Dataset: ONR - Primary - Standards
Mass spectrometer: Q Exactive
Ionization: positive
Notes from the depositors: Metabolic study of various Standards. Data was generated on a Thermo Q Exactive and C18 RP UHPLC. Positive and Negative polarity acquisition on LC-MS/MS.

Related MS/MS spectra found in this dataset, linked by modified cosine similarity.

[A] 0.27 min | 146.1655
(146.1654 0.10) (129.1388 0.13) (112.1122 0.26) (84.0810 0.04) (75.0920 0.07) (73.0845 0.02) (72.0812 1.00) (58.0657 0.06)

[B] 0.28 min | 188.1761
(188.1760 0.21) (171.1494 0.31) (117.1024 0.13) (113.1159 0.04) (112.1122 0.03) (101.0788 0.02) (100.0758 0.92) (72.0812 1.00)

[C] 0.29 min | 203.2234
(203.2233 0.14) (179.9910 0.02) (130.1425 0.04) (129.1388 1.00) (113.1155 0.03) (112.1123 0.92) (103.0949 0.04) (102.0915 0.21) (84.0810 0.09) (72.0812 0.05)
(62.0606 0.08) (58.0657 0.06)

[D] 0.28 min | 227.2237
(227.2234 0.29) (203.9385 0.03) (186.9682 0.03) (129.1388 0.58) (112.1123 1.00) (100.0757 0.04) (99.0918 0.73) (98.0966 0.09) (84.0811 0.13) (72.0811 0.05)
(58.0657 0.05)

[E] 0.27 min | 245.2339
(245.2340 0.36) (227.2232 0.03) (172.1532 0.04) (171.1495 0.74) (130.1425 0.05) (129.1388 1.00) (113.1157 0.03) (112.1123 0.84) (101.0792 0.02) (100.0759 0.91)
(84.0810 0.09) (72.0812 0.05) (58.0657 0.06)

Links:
B vs A: delta m/z 42.0107, +C2H2O
C vs A: delta m/z 57.0579, +C3H7N
E vs A: delta m/z 99.0684, +C5H9NO
D vs C: delta m/z 24.0003, +C2

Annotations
A: [M+H]+, C7H19N3, NCCCCNCCCN, spermidine [level 2]
B: Neutral formula C9H21N3O ([M+H]+); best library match N1-Acetylspermidine, SMILES NCCCCNCCCNC(C)=O. Class: Carboximidic acids and derivatives.
C: C10H26N4, seen as [M+H]+. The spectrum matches Spermine, NCCCNCCCCNCCCN (MSI level 2). Class: Organonitrogen compounds.
E: N1-acetylspermine, C12H28N4O, [M+H]+, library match (level 2). SMILES CC(O)=NCCCNCCCCNCCCN. Compound class: Organic acids and derivatives > Carboxylic acids and derivatives.
D: The ion is C12H27N4+.
